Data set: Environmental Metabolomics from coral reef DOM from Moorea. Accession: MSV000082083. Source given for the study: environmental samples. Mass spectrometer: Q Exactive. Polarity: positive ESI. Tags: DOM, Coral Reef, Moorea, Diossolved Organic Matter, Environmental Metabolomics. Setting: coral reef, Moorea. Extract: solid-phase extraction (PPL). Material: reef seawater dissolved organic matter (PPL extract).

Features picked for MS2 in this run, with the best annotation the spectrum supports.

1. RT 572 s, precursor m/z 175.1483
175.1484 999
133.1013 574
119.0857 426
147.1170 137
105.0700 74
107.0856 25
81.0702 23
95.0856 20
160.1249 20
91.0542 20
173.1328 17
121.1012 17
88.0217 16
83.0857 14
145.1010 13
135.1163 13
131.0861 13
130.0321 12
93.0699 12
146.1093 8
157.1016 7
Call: The ion is C13H19+. (p = 1.00).
Peak formulas, by exact mass: 175.1484 = C13H19+ (precursor); 147.1170 = C11H15+ (C2H4 lost); 133.1013 = C10H13+ (C3H6 lost); 119.0857 = C9H11+ (C4H8 lost); 107.0856 = C8H11+ (C5H8 lost); 105.0700 = C8H9+ (C5H10 lost); 81.0702 = C6H9+ (C7H10 lost)
Structure candidates for C13H20O [M+H-H2O]+, most likely first: 2,5,5-trimethyl-1,3,6,7-tetrahydronaphthalen-2-ol, CC1(O)CC=C2C(=CCCC2(C)C)C1, p=0.12; CC1=CC2=CC(O)CC(C)(C)C2CC1 (in silico), p=0.03; something else, p=0.85

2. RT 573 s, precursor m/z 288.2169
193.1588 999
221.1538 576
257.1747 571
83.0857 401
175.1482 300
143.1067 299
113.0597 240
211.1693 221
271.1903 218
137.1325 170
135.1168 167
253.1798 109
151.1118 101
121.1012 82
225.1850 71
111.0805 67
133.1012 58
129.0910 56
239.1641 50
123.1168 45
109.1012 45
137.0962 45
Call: The ion is C15H30NO4+. (p = 1.00).
Peak formulas, by exact mass: 271.1903 = C15H27O4+ (NH3 lost); 257.1747 = C14H25O4+ (CH5N lost); 253.1798 = C15H25O3+ (H2O + NH3 lost); 239.1641 = C14H23O3+ (CH7NO lost); 225.1850 = C14H25O2+ (CH5NO2 lost); 221.1538 = C14H21O2+ (CH9NO2 lost); 211.1693 = C13H23O2+ (C2H7NO2 lost); 193.1588 = C13H21O+ (C2H9NO3 lost); 175.1482 = C13H19+ (C2H11NO4 lost); 151.1118 = C10H15O+ (C5H15NO3 lost); 143.1067 = C8H15O2+ (C7H15NO2 lost); 137.1325 = C10H17+ (C5H13NO4 lost); 137.0962 = C9H13O+ (C6H17NO3 lost); 135.1168 = C10H15+ (C5H15NO4 lost); 133.1012 = C10H13+ (C5H17NO4 lost); 129.0910 = C7H13O2+ (C8H17NO2 lost); 123.1168 = C9H15+ (C6H15NO4 lost); 121.1012 = C9H13+ (C6H17NO4 lost); 113.0597 = C6H9O2+ (C9H21NO2 lost); 111.0805 = C7H11O+ (C8H19NO3 lost); 109.1012 = C8H13+ (C7H17NO4 lost); 83.0857 = C6H11+

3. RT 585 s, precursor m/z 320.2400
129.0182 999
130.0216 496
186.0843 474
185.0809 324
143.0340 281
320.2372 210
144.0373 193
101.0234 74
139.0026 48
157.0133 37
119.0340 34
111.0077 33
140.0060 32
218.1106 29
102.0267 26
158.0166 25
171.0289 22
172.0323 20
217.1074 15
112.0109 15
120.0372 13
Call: Not annotated.

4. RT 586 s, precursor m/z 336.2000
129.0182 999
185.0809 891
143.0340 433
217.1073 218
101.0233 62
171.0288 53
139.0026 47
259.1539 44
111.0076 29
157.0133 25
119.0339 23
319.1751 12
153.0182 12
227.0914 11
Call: C15H30NO7+; most likely C15H26O7 as [M+NH4]+. No structure assigned. (p = 1.00).
Peak formulas, by exact mass: 259.1539 = C13H23O5+ (C2H7NO2 lost); 217.1073 = C10H17O5+ (C5H13NO2 lost); 171.0288 = C7H7O5+ (C8H23NO2 lost); 143.0340 = C6H7O4+ (C9H23NO3 lost); 129.0182 = C5H5O4+; 101.0233 = C4H5O3+
Structure candidates for C15H26O7 [M+NH4]+, most likely first: CCCCOC(=O)CC(O)(CC(=O)OCCCC)C(=O)OC (in silico), p=0.08; CCCCOC(=O)CC(O)(CC(=O)OC)C(=O)OCCCC (in silico), p=0.04; something else, p=0.88

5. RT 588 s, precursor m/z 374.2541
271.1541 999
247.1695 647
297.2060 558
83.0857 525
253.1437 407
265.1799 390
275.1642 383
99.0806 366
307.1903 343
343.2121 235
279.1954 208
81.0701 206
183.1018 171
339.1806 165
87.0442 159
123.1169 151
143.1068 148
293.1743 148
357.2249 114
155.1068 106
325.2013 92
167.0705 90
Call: C19H36NO6+; most likely C19H32O6 as [M+NH4]+. No structure assigned. (p = 0.95).
Peak formulas, by exact mass: 343.2121 = C18H31O6+ (CH5N lost); 325.2013 = C18H29O5+ (CH7NO lost); 307.1903 = C18H27O4+ (CH9NO2 lost); 297.2060 = C17H29O4+ (C2H7NO2 lost); 293.1743 = C17H25O4+ (C2H11NO2 lost); 279.1954 = C17H27O3+ (C2H9NO3 lost); 275.1642 = C17H23O3+ (C2H13NO3 lost); 271.1541 = C14H23O5+ (C5H13NO lost); 265.1799 = C16H25O3+ (C3H11NO3 lost); 247.1695 = C16H23O2+ (C3H13NO4 lost); 183.1018 = C10H15O3+ (C9H21NO3 lost); 167.0705 = C9H11O3+; 155.1068 = C9H15O2+; 143.1068 = C8H15O2+; 123.1169 = C9H15+; 99.0806 = C6H11O+; 87.0442 = C4H7O2+; 83.0857 = C6H11+; 81.0701 = C6H9+

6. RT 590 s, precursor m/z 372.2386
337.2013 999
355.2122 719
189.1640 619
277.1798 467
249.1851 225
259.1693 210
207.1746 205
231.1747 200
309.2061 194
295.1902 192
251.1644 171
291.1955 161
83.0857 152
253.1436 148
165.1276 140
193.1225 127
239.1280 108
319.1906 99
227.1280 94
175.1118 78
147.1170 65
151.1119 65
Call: C19H34NO6+; most likely C19H30O6 as [M+NH4]+. No structure assigned. (p = 0.99).
Peak formulas, by exact mass: 355.2122 = C19H31O6+ (NH3 lost); 337.2013 = C19H29O5+ (H2O + NH3 lost); 319.1906 = C19H27O4+ (2 H2O + NH3 lost); 309.2061 = C18H29O4+ (CH5NO2 lost); 295.1902 = C17H27O4+ (C2H7NO2 lost); 291.1955 = C18H27O3+ (CH7NO3 lost); 277.1798 = C17H25O3+ (C2H9NO3 lost); 259.1693 = C17H23O2+ (C2H11NO4 lost); 253.1436 = C14H21O4+ (C5H13NO2 lost); 251.1644 = C15H23O3+ (C4H11NO3 lost); 249.1851 = C16H25O2+ (C3H9NO4 lost); 239.1280 = C13H19O4+ (C6H15NO2 lost); 231.1747 = C16H23O+ (C3H11NO5 lost); 227.1280 = C12H19O4+ (C7H15NO2 lost); 207.1746 = C14H23O+ (C5H11NO5 lost); 193.1225 = C12H17O2+ (C7H17NO4 lost); 189.1640 = C14H21+ (C5H13NO6 lost); 175.1118 = C12H15O+ (C7H19NO5 lost); 165.1276 = C11H17O+; 151.1119 = C10H15O+; 147.1170 = C11H15+; 83.0857 = C6H11+

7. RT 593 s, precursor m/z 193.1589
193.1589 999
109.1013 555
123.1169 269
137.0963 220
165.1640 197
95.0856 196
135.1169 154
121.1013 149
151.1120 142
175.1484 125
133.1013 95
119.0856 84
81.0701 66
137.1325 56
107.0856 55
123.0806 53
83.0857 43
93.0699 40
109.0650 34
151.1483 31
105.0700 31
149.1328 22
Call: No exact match. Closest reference: 3-(2-methylpropyl)-3a,4,5,6-tetrahydro-2-benzofuran-1(3h)-one, CC(C)CC1OC(=O)C2=CCCCC21 ([M+H-H2O]+ 177.1274), shifted by +16.0313 (+CH4). Ion formula C13H21O+. The formula is firmer than the structure.
Peak formulas, by exact mass: 193.1589 = C13H21O+ (precursor); 175.1484 = C13H19+ (H2O lost); 165.1640 = C12H21+ (CO lost); 151.1483 = C11H19+ (C2H2O lost); 151.1120 = C10H15O+ (C3H6 lost); 149.1328 = C11H17+ (C2H4O lost); 137.1325 = C10H17+ (C3H4O lost); 137.0963 = C9H13O+ (C4H8 lost); 135.1169 = C10H15+ (C3H6O lost); 133.1013 = C10H13+ (C3H8O lost); 123.1169 = C9H15+ (C4H6O lost); 123.0806 = C8H11O+ (C5H10 lost); 121.1013 = C9H13+ (C4H8O lost); 119.0856 = C9H11+ (C4H10O lost); 109.1013 = C8H13+ (C5H8O lost); 109.0650 = C7H9O+ (C6H12 lost); 107.0856 = C8H11+ (C5H10O lost); 105.0700 = C8H9+ (C5H12O lost); 95.0856 = C7H11+ (C6H10O lost); 93.0699 = C7H9+ (C6H12O lost); 83.0857 = C6H11+ (C7H10O lost); 81.0701 = C6H9+ (C7H12O lost)

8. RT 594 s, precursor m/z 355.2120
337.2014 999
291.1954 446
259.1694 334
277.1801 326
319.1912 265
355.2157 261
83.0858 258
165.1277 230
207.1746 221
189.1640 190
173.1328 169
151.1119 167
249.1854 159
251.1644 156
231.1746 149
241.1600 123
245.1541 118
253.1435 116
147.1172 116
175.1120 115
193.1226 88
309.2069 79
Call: The ion is C19H31O6+. (p = 0.99).
Peak formulas, by exact mass: 355.2157 = C19H31O6+ (precursor); 337.2014 = C19H29O5+ (H2O lost); 319.1912 = C19H27O4+ (2 H2O lost); 309.2069 = C18H29O4+ (CH2O2 lost); 291.1954 = C18H27O3+ (CH2O2 + H2O lost); 277.1801 = C17H25O3+ (C2H6O3 lost); 259.1694 = C17H23O2+ (C2H8O4 lost); 253.1435 = C14H21O4+ (C5H10O2 lost); 251.1644 = C15H23O3+ (C4H8O3 lost); 249.1854 = C16H25O2+ (C3H6O4 lost); 245.1541 = C16H21O2+ (C3H10O4 lost); 241.1600 = C17H21O+ (C2H10O5 lost); 231.1746 = C16H23O+ (C3H8O5 lost); 207.1746 = C14H23O+ (C5H8O5 lost); 193.1226 = C12H17O2+ (C7H14O4 lost); 189.1640 = C14H21+ (C5H10O6 lost); 175.1120 = C12H15O+ (C7H16O5 lost); 173.1328 = C13H17+ (C6H14O6 lost); 165.1277 = C11H17O+ (C8H14O5 lost); 151.1119 = C10H15O+; 147.1172 = C11H15+; 83.0858 = C6H11+

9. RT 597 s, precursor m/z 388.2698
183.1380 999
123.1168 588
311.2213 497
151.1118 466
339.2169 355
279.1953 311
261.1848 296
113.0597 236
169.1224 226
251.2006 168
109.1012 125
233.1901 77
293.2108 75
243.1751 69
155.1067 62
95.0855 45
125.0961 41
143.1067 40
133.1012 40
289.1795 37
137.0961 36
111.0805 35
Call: C20H38NO6+; most likely C20H34O6 as [M+NH4]+. No structure assigned. (p = 0.99).
Peak formulas, by exact mass: 339.2169 = C19H31O5+ (CH7NO lost); 311.2213 = C18H31O4+ (C2H7NO2 lost); 293.2108 = C18H29O3+ (C2H9NO3 lost); 279.1953 = C17H27O3+ (C3H11NO3 lost); 261.1848 = C17H25O2+ (C3H13NO4 lost); 251.2006 = C16H27O2+ (C4H11NO4 lost); 243.1751 = C17H23O+ (C3H15NO5 lost); 183.1380 = C11H19O2+; 169.1224 = C10H17O2+; 155.1067 = C9H15O2+; 151.1118 = C10H15O+; 143.1067 = C8H15O2+; 133.1012 = C10H13+; 125.0961 = C8H13O+; 123.1168 = C9H15+; 113.0597 = C6H9O2+; 109.1012 = C8H13+; 95.0855 = C7H11+

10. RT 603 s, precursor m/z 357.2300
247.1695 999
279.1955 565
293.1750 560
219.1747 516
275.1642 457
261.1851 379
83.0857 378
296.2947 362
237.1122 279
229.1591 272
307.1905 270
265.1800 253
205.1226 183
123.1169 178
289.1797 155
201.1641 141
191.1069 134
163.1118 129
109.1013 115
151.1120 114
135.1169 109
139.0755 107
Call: C19H33O6+; most likely C19H32O6 as [M+H]+. No structure assigned. (p = 0.95).
Peak formulas, by exact mass: 307.1905 = C18H27O4+ (CH6O2 lost); 293.1750 = C17H25O4+ (C2H8O2 lost); 289.1797 = C18H25O3+ (CH8O3 lost); 279.1955 = C17H27O3+ (C2H6O3 lost); 275.1642 = C17H23O3+ (C2H10O3 lost); 265.1800 = C16H25O3+ (C3H8O3 lost); 261.1851 = C17H25O2+ (C2H8O4 lost); 247.1695 = C16H23O2+ (C3H10O4 lost); 229.1591 = C16H21O+ (C3H12O5 lost); 219.1747 = C15H23O+ (C4H10O5 lost); 191.1069 = C12H15O2+ (C7H18O4 lost); 163.1118 = C11H15O+ (C8H18O5 lost); 151.1120 = C10H15O+; 139.0755 = C8H11O2+; 135.1169 = C10H15+; 123.1169 = C9H15+; 109.1013 = C8H13+; 83.0857 = C6H11+

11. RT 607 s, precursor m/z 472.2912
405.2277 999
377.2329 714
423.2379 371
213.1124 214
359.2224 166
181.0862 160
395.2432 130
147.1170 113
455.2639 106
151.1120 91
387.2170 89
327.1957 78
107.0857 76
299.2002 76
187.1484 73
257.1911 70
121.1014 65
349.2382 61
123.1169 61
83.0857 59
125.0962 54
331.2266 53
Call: C24H42NO8+; most likely C24H38O8 as [M+NH4]+. No structure assigned. (p = 0.99).
Peak formulas, by exact mass: 455.2639 = C24H39O8+ (NH3 lost); 423.2379 = C23H35O7+ (CH7NO lost); 405.2277 = C23H33O6+ (CH9NO2 lost); 395.2432 = C22H35O6+ (C2H7NO2 lost); 387.2170 = C23H31O5+ (CH11NO3 lost); 377.2329 = C22H33O5+ (C2H9NO3 lost); 359.2224 = C22H31O4+ (C2H11NO4 lost); 349.2382 = C21H33O4+ (C3H9NO4 lost); 331.2266 = C21H31O3+ (C3H11NO5 lost); 327.1957 = C21H27O3+ (C3H15NO5 lost); 257.1911 = C18H25O+; 213.1124 = C11H17O4+; 187.1484 = C14H19+; 181.0862 = C10H13O3+; 151.1120 = C10H15O+; 147.1170 = C11H15+; 125.0962 = C8H13O+; 123.1169 = C9H15+; 121.1014 = C9H13+; 107.0857 = C8H11+; 83.0857 = C6H11+

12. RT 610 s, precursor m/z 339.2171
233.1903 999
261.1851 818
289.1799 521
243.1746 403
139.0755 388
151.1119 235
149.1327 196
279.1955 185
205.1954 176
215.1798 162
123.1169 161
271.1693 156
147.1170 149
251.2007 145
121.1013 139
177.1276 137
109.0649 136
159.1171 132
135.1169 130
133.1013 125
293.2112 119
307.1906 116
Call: Level 4: C19H31O5+.
Peak formulas, by exact mass: 307.1906 = C18H27O4+ (CH4O lost); 293.2112 = C18H29O3+ (CH2O2 lost); 289.1799 = C18H25O3+ (CH6O2 lost); 279.1955 = C17H27O3+ (C2H4O2 lost); 271.1693 = C18H23O2+ (CH8O3 lost); 261.1851 = C17H25O2+ (C2H6O3 lost); 251.2007 = C16H27O2+ (C3H4O3 lost); 243.1746 = C17H23O+ (C2H8O4 lost); 233.1903 = C16H25O+ (C3H6O4 lost); 215.1798 = C16H23+ (C3H8O5 lost); 205.1954 = C15H25+ (C4H6O5 lost); 177.1276 = C12H17O+ (C7H14O4 lost); 159.1171 = C12H15+ (C7H16O5 lost); 151.1119 = C10H15O+ (C9H16O4 lost); 149.1327 = C11H17+ (C8H14O5 lost); 147.1170 = C11H15+ (C8H16O5 lost); 139.0755 = C8H11O2+; 135.1169 = C10H15+; 133.1013 = C10H13+; 123.1169 = C9H15+; 121.1013 = C9H13+; 109.0649 = C7H9O+

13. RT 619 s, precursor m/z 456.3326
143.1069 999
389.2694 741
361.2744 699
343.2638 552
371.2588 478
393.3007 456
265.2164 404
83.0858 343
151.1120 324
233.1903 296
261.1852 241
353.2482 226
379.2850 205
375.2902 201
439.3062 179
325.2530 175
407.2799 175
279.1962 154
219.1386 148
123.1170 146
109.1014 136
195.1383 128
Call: C25H46NO6+; most likely C25H42O6 as [M+NH4]+. No structure assigned. (p = 0.99).
Peak formulas, by exact mass: 439.3062 = C25H43O6+ (NH3 lost); 407.2799 = C24H39O5+ (CH7NO lost); 393.3007 = C24H41O4+ (CH5NO2 lost); 389.2694 = C24H37O4+ (CH9NO2 lost); 379.2850 = C23H39O4+ (C2H7NO2 lost); 375.2902 = C24H39O3+ (CH7NO3 lost); 371.2588 = C24H35O3+ (CH11NO3 lost); 361.2744 = C23H37O3+ (C2H9NO3 lost); 353.2482 = C24H33O2+ (CH13NO4 lost); 343.2638 = C23H35O2+ (C2H11NO4 lost); 325.2530 = C23H33O+ (C2H13NO5 lost); 279.1962 = C17H27O3+ (C8H19NO3 lost); 265.2164 = C17H29O2+ (C8H17NO4 lost); 233.1903 = C16H25O+; 219.1386 = C14H19O2+; 195.1383 = C12H19O2+; 151.1120 = C10H15O+; 143.1069 = C8H15O2+; 123.1170 = C9H15+; 109.1014 = C8H13+; 83.0858 = C6H11+

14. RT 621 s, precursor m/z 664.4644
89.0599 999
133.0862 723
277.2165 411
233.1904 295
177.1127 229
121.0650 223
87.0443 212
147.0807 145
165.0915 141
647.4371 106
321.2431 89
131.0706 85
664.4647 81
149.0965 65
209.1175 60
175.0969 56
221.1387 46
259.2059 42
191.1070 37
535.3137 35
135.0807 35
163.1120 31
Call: Level 3: related to the [M+NH4]+ ion of Nonoxynol-9, CCCCCCCCCc1ccc(OCCOCCOCCOCCOCCOCCOCCOCCOCCO)cc1, with +CH2O (+30.0106 Da). Likely C34H62O11, observed as [M+NH4]+. Treat the relationship as a lead only.
Peak formulas, by exact mass: 664.4647 = C34H66NO11+ (precursor); 647.4371 = C34H63O11+ (NH3 lost); 321.2431 = C20H33O3+; 277.2165 = C18H29O2+; 221.1387 = C10H21O5+; 209.1175 = C12H17O3+; 191.1070 = C12H15O2+; 177.1127 = C8H17O4+; 175.0969 = C8H15O4+; 165.0915 = C10H13O2+; 163.1120 = C11H15O+; 149.0965 = C10H13O+; 147.0807 = C10H11O+; 135.0807 = C9H11O+; 133.0862 = C6H13O3+; 131.0706 = C6H11O3+; 121.0650 = C8H9O+; 89.0599 = C4H9O2+; 87.0443 = C4H7O2+

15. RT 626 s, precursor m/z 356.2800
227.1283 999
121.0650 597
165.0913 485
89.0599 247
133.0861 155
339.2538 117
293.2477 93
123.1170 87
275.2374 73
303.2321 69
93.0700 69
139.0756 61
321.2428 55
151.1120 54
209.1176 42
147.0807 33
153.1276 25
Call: The ion is C20H38NO4+. (p = 1.00).
Peak formulas, by exact mass: 339.2538 = C20H35O4+ (NH3 lost); 321.2428 = C20H33O3+ (H2O + NH3 lost); 303.2321 = C20H31O2+ (2 H2O + NH3 lost); 293.2477 = C19H33O2+ (CH5NO2 lost); 275.2374 = C19H31O+ (CH7NO3 lost); 227.1283 = C12H19O4+ (C8H19N lost); 165.0913 = C10H13O2+ (C10H25NO2 lost); 151.1120 = C10H15O+; 139.0756 = C8H11O2+; 123.1170 = C9H15+; 121.0650 = C8H9O+; 93.0700 = C7H9+

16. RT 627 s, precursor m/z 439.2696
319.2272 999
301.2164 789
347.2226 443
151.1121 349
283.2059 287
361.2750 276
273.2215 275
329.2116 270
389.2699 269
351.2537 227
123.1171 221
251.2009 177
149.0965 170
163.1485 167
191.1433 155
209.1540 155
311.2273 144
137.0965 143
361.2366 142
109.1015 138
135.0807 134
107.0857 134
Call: The ion is C24H39O7+. (p = 0.99).
Peak formulas, by exact mass: 361.2750 = C23H37O3+ (CH2O4 lost); 361.2366 = C22H33O4+ (C2H6O3 lost); 351.2537 = C21H35O4+ (C3H4O3 lost); 347.2226 = C21H31O4+ (C3H8O3 lost); 329.2116 = C21H29O3+ (C3H10O4 lost); 319.2272 = C20H31O3+ (C4H8O4 lost); 301.2164 = C20H29O2+ (C4H10O5 lost); 273.2215 = C19H29O+ (C5H10O6 lost); 251.2009 = C16H27O2+ (C8H12O5 lost); 209.1540 = C13H21O2+; 191.1433 = C13H19O+; 163.1485 = C12H19+; 151.1121 = C10H15O+; 149.0965 = C10H13O+; 137.0965 = C9H13O+; 135.0807 = C9H11O+; 123.1171 = C9H15+; 109.1015 = C8H13+; 107.0857 = C8H11+

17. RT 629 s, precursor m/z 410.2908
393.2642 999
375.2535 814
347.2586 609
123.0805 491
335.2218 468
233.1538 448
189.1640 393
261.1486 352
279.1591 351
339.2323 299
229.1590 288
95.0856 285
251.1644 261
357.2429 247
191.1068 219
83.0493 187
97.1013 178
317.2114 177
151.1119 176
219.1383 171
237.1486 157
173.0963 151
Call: C23H40NO5+; most likely C23H36O5 as [M+NH4]+. No structure assigned. (p = 0.98).
Peak formulas, by exact mass: 393.2642 = C23H37O5+ (NH3 lost); 375.2535 = C23H35O4+ (H2O + NH3 lost); 357.2429 = C23H33O3+ (2 H2O + NH3 lost); 347.2586 = C22H35O3+ (CH5NO2 lost); 339.2323 = C23H31O2+ (H9NO3 lost); 335.2218 = C20H31O4+ (C3H9NO lost); 317.2114 = C20H29O3+ (C3H11NO2 lost); 279.1591 = C16H23O4+ (C7H17NO lost); 251.1644 = C15H23O3+ (C8H17NO2 lost); 237.1486 = C14H21O3+ (C9H19NO2 lost); 233.1538 = C15H21O2+ (C8H19NO3 lost); 219.1383 = C14H19O2+ (C9H21NO3 lost); 191.1068 = C12H15O2+; 189.1640 = C14H21+; 173.0963 = C12H13O+; 151.1119 = C10H15O+; 123.0805 = C8H11O+; 97.1013 = C7H13+; 95.0856 = C7H11+; 83.0493 = C5H7O+

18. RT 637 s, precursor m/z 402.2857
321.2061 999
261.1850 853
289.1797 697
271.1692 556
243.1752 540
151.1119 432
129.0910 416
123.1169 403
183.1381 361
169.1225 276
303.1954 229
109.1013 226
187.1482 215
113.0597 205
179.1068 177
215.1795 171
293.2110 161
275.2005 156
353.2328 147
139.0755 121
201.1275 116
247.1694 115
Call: C21H40NO6+; most likely C21H36O6 as [M+NH4]+. No structure assigned. (p = 0.97).
Peak formulas, by exact mass: 353.2328 = C20H33O5+ (CH7NO lost); 321.2061 = C19H29O4+ (C2H11NO2 lost); 303.1954 = C19H27O3+ (C2H13NO3 lost); 293.2110 = C18H29O3+ (C3H11NO3 lost); 289.1797 = C18H25O3+ (C3H15NO3 lost); 275.2005 = C18H27O2+ (C3H13NO4 lost); 271.1692 = C18H23O2+ (C3H17NO4 lost); 215.1795 = C16H23+ (C5H17NO6 lost); 201.1275 = C14H17O+; 187.1482 = C14H19+; 183.1381 = C11H19O2+; 179.1068 = C11H15O2+; 169.1225 = C10H17O2+; 151.1119 = C10H15O+; 139.0755 = C8H11O2+; 129.0910 = C7H13O2+; 123.1169 = C9H15+; 113.0597 = C6H9O2+; 109.1013 = C8H13+

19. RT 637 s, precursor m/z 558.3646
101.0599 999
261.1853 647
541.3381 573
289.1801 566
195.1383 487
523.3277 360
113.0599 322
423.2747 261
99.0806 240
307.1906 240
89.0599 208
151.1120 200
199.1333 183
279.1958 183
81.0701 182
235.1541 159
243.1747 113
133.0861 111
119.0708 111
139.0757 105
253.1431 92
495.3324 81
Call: C29H52NO9+; most likely C29H48O9 as [M+NH4]+. No structure assigned. (p = 0.94).
Peak formulas, by exact mass: 541.3381 = C29H49O9+ (NH3 lost); 523.3277 = C29H47O8+ (H2O + NH3 lost); 495.3324 = C28H47O7+ (CH5NO2 lost); 423.2747 = C24H39O6+ (C5H13NO3 lost); 307.1906 = C18H27O4+; 289.1801 = C18H25O3+; 279.1958 = C17H27O3+; 261.1853 = C17H25O2+; 253.1431 = C14H21O4+; 243.1747 = C17H23O+; 235.1541 = C11H23O5+; 199.1333 = C11H19O3+; 195.1383 = C12H19O2+; 151.1120 = C10H15O+; 139.0757 = C8H11O2+; 133.0861 = C6H13O3+; 119.0708 = C5H11O3+; 113.0599 = C6H9O2+; 101.0599 = C5H9O2+; 99.0806 = C6H11O+; 89.0599 = C4H9O2+; 81.0701 = C6H9+

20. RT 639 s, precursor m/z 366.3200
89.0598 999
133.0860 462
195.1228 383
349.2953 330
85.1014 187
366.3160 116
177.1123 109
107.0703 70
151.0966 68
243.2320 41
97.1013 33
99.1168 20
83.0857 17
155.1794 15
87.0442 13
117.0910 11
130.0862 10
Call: C19H44NO5+; most likely C19H40O5 as [M+NH4]+. No structure assigned. Likely class: Organooxygen compounds. (p = 0.99).
Peak formulas, by exact mass: 349.2953 = C19H41O5+ (NH3 lost); 195.1228 = C8H19O5+ (C11H25N lost); 151.0966 = C6H15O4+; 107.0703 = C4H11O3+; 85.1014 = C6H13+
Structure candidates for C19H40O5 [M+NH4]+, most likely first: 2-[2-[2-(2-undecoxyethoxy)ethoxy]ethoxy]ethanol, CCCCCCCCCCCOCCOCCOCCOCCO, p=0.49; something else, p=0.51

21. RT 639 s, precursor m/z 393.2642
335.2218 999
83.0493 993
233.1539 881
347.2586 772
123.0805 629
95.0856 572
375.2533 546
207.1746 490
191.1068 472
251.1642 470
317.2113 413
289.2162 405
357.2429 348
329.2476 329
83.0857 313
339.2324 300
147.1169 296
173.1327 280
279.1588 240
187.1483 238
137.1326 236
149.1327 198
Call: The ion is C23H37O5+. (p = 1.00).
Peak formulas, by exact mass: 375.2533 = C23H35O4+ (H2O lost); 357.2429 = C23H33O3+ (2 H2O lost); 347.2586 = C22H35O3+ (CH2O2 lost); 339.2324 = C23H31O2+ (3 H2O lost); 335.2218 = C20H31O4+ (C3H6O lost); 329.2476 = C22H33O2+ (CH2O2 + H2O lost); 317.2113 = C20H29O3+ (C3H8O2 lost); 289.2162 = C19H29O2+ (C4H8O3 lost); 279.1588 = C16H23O4+ (C7H14O lost); 251.1642 = C15H23O3+ (C8H14O2 lost); 233.1539 = C15H21O2+ (C8H16O3 lost); 207.1746 = C14H23O+ (C9H14O4 lost); 191.1068 = C12H15O2+; 187.1483 = C14H19+; 173.1327 = C13H17+; 149.1327 = C11H17+; 147.1169 = C11H15+; 137.1326 = C10H17+; 123.0805 = C8H11O+; 95.0856 = C7H11+; 83.0857 = C6H11+; 83.0493 = C5H7O+

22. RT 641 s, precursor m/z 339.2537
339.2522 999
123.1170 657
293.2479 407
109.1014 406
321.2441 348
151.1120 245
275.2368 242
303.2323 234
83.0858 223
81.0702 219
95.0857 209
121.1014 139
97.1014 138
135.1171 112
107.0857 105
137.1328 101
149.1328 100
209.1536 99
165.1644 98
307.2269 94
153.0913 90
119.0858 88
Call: C20H35O4+; most likely C20H34O4 as [M+H]+. No structure assigned. (p = 0.81).
Peak formulas, by exact mass: 339.2522 = C20H35O4+ (precursor); 321.2441 = C20H33O3+ (H2O lost); 307.2269 = C19H31O3+ (CH4O lost); 303.2323 = C20H31O2+ (2 H2O lost); 293.2479 = C19H33O2+ (CH2O2 lost); 275.2368 = C19H31O+ (CH2O2 + H2O lost); 209.1536 = C13H21O2+ (C7H14O2 lost); 165.1644 = C12H21+ (C8H14O4 lost); 153.0913 = C9H13O2+ (C11H22O2 lost); 151.1120 = C10H15O+ (C10H20O3 lost); 149.1328 = C11H17+ (C9H18O4 lost); 137.1328 = C10H17+; 135.1171 = C10H15+; 123.1170 = C9H15+; 121.1014 = C9H13+; 119.0858 = C9H11+; 109.1014 = C8H13+; 107.0857 = C8H11+; 97.1014 = C7H13+; 95.0857 = C7H11+; 83.0858 = C6H11+; 81.0702 = C6H9+

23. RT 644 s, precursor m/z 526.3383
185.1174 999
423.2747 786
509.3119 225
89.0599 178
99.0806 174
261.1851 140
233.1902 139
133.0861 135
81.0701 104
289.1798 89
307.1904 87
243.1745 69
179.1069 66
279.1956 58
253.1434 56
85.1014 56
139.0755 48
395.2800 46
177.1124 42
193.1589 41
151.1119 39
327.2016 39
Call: C28H48NO8+; most likely C28H44O8 as [M+NH4]+. No structure assigned. (p = 0.93).
Peak formulas, by exact mass: 509.3119 = C28H45O8+ (NH3 lost); 423.2747 = C24H39O6+ (C4H9NO2 lost); 395.2800 = C23H39O5+ (C5H9NO3 lost); 307.1904 = C18H27O4+; 289.1798 = C18H25O3+; 279.1956 = C17H27O3+; 261.1851 = C17H25O2+; 253.1434 = C14H21O4+; 243.1745 = C17H23O+; 233.1902 = C16H25O+; 193.1589 = C13H21O+; 185.1174 = C10H17O3+; 179.1069 = C11H15O2+; 139.0755 = C8H11O2+; 99.0806 = C6H11O+; 85.1014 = C6H13+; 81.0701 = C6H9+

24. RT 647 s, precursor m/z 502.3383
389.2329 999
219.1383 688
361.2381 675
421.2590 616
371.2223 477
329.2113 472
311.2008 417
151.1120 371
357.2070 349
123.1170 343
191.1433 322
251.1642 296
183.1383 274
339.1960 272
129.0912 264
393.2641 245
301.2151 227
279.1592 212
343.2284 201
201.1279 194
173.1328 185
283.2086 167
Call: C26H48NO8+; most likely C26H44O8 as [M+NH4]+. No structure assigned. (p = 0.98).
Peak formulas, by exact mass: 421.2590 = C24H37O6+ (C2H11NO2 lost); 393.2641 = C23H37O5+ (C3H11NO3 lost); 389.2329 = C23H33O5+ (C3H15NO3 lost); 371.2223 = C23H31O4+ (C3H17NO4 lost); 251.1642 = C15H23O3+; 219.1383 = C14H19O2+; 201.1279 = C14H17O+; 191.1433 = C13H19O+; 183.1383 = C11H19O2+; 173.1328 = C13H17+; 151.1120 = C10H15O+; 129.0912 = C7H13O2+; 123.1170 = C9H15+

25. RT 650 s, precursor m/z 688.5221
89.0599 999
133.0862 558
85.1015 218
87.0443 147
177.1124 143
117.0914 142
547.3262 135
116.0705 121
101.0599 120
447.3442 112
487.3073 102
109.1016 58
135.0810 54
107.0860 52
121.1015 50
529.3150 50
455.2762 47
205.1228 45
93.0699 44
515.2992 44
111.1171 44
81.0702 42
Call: C34H74NO12+; most likely C34H70O12 as [M+NH4]+. No structure assigned. (p = 0.93).
Peak formulas, by exact mass: 205.1228 = C13H17O2+; 177.1124 = C8H17O4+; 135.0810 = C9H11O+; 133.0862 = C6H13O3+; 121.1015 = C9H13+; 117.0914 = C6H13O2+; 111.1171 = C8H15+; 109.1016 = C8H13+; 107.0860 = C8H11+; 101.0599 = C5H9O2+; 93.0699 = C7H9+; 89.0599 = C4H9O2+; 87.0443 = C4H7O2+; 85.1015 = C6H13+; 81.0702 = C6H9+
Structure candidates for C34H70O12 [M+NH4]+, most likely first: CCCCCCCCCCCCOCCOCCOCCOCCOCCOCCOCCOCCOCCOCCOCCO, p=0.50; something else, p=0.50
